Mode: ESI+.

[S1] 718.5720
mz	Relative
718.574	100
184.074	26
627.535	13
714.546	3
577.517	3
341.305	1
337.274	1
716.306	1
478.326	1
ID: ether phosphatidylcholine; PC O-32:1; C40H80NO7P; [M+H]+. Only the total of carbons and double bonds is known. RT = 419 s.
Fragment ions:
m/z 184.074 C5H15NO4P+
m/z 341.305 C21H41O3+
m/z 577.517 C37H69O4+
m/z 718.574 C40H81NO7P+ precursor

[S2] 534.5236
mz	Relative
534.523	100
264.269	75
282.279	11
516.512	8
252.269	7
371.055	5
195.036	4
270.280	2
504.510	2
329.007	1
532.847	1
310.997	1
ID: Composition C35H68NO2+; not identified further. Class: Sphingolipids. Estimated probability 1.00. RT = 423 s.
Fragment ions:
m/z 252.269 C17H34N+
m/z 264.269 C18H34N+
m/z 282.279 C18H36NO+
m/z 516.512 C35H66NO+ (loss of H2O)
m/z 534.523 C35H68NO2+ precursor

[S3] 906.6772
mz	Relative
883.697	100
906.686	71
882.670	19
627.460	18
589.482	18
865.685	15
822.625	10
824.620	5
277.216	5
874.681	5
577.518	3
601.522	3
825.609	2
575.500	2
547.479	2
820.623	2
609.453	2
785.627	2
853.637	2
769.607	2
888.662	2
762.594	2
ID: No confident match or formula. RT = 433 s

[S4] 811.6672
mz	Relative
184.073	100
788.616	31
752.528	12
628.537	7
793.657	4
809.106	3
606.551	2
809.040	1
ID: Level 3: SM 42:3;O2 | C47H91N2O6P | [M+H]+. RT = 442 s.
Fragment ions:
m/z 184.073 C5H15NO4P+
m/z 793.657 C47H90N2O5P+ (loss of H2O)

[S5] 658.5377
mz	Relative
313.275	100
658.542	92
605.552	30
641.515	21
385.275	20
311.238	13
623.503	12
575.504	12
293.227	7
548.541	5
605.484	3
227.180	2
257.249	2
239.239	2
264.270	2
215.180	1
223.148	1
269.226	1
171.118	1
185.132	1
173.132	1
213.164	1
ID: [M+NH4]+ of DG 16:0_22:6, C41H68O5 (rule-based lipid annotation). RT = 444 s.
Fragment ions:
m/z 293.227 C22H29+
m/z 311.238 C22H31O+
m/z 313.275 C19H37O3+
m/z 385.275 C25H37O3+
m/z 575.504 C37H67O4+ (loss of C4H5NO)
m/z 623.503 C41H67O4+ (loss of H2O + NH3)
m/z 641.515 C41H69O5+ (loss of NH3)
m/z 658.542 C41H72NO5+ precursor

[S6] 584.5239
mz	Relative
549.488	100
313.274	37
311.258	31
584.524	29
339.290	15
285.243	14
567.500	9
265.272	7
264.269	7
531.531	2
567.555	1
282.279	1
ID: Lipid: DG 32:1 (C35H66O5, [M+NH4]+). RT = 446 s.
Fragment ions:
m/z 264.269 C18H34N+
m/z 285.243 C17H33O3+
m/z 311.258 C19H35O3+
m/z 313.274 C19H37O3+
m/z 339.290 C21H39O3+
m/z 549.488 C35H65O4+ (loss of H2O + NH3)
m/z 567.500 C35H67O5+ (loss of NH3)
m/z 584.524 C35H70NO5+ precursor

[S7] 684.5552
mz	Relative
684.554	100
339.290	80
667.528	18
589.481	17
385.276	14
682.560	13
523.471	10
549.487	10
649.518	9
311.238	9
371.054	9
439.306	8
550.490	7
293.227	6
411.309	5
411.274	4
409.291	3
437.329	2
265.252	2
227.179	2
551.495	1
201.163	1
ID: Head-group and chain ions give diacylglycerol: DG 18:1_22:6, C43H70O5, [M+NH4]+. Double-bond positions are not determined. RT = 449 s.
Fragment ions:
m/z 293.227 C22H29+
m/z 311.238 C22H31O+
m/z 339.290 C21H39O3+
m/z 385.276 C25H37O3+
m/z 411.309 C24H43O5+
m/z 523.471 C33H63O4+
m/z 549.487 C35H65O4+
m/z 589.481 C37H65O5+ (loss of C6H9N)
m/z 649.518 C43H69O4+ (loss of H2O + NH3)
m/z 667.528 C43H71O5+ (loss of NH3)
m/z 684.554 C43H74NO5+ precursor

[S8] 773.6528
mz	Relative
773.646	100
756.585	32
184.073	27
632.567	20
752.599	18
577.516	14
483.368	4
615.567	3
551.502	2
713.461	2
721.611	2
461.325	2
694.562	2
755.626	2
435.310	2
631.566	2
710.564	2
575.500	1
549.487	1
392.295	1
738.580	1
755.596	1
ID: Level 3: SM 39:1;O2 | C44H89N2O6P | [M+H]+. RT = 452 s.
Fragment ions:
m/z 184.073 C5H15NO4P+
m/z 773.646 C44H90N2O6P+ precursor

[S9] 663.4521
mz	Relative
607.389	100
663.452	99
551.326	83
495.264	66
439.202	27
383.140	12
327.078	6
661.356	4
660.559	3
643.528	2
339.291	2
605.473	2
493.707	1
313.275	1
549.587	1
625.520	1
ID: Neutral formula C42H63O4P ([M+H]+); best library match Tris(2,4-di-tert-butylphenyl)phosphate, SMILES CC(C)(C)c1ccc(OP(=O)(Oc2ccc(C(C)(C)C)cc2C(C)(C)C)Oc2ccc(C(C)(C)C)cc2C(C)(C)C)c(C(C)(C)C)c1. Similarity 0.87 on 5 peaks. RT = 454 s.
Fragment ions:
m/z 383.140 C22H24O4P+
m/z 439.202 C26H32O4P+
m/z 495.264 C30H40O4P+
m/z 551.326 C34H48O4P+
m/z 607.389 C38H56O4P+ (loss of C4H8)
m/z 663.452 C42H64O4P+ precursor

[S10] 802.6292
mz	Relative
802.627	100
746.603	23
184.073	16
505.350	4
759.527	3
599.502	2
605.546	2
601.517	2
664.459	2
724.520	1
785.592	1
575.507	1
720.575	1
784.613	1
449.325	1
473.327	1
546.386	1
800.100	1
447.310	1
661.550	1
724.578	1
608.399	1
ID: Lipid: PC 37:1 (C45H88NO8P, [M+H]+). RT = 458 s.
Fragment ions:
m/z 184.073 C5H15NO4P+
m/z 575.507 C37H67O4+
m/z 746.603 C42H85NO7P+ (loss of C3H4O)
m/z 802.627 C45H89NO8P+ precursor

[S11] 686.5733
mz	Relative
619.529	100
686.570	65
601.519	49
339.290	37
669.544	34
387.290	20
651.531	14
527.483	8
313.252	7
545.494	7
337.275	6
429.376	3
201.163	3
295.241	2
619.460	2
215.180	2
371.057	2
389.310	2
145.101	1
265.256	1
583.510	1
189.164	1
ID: DG 18:1_22:5, C43H72O5, [M+NH4]+; diacylglycerol by its class-specific fragments. RT = 459 s.
Fragment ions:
m/z 313.252 C22H33O+
m/z 337.275 C21H37O3+
m/z 339.290 C21H39O3+
m/z 387.290 C25H39O3+
m/z 527.483 C36H63O2+
m/z 545.494 C36H65O3+
m/z 601.519 C39H69O4+ (loss of C4H7NO)
m/z 619.529 C39H71O5+ (loss of C4H5N)
m/z 651.531 C43H71O4+ (loss of H2O + NH3)
m/z 669.544 C43H73O5+ (loss of NH3)
m/z 686.570 C43H76NO5+ precursor

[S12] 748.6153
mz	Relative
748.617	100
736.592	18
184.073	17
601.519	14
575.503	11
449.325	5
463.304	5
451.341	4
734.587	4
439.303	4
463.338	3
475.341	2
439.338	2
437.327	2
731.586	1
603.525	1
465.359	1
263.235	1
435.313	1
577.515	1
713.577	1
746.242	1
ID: [M+H]+ of PC O-34:0, C42H86NO7P (rule-based lipid annotation). RT = 462 s.
Fragment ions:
m/z 184.073 C5H15NO4P+
m/z 601.519 C39H69O4+
m/z 748.617 C42H87NO7P+ precursor

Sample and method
Organism or sample type: Rattus norvegicus
Preparation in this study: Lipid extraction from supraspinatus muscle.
Health: rotator cuff tear
Material: supraspinatus muscle
Time: 60 days after surgery
Setting: left shoulder
Data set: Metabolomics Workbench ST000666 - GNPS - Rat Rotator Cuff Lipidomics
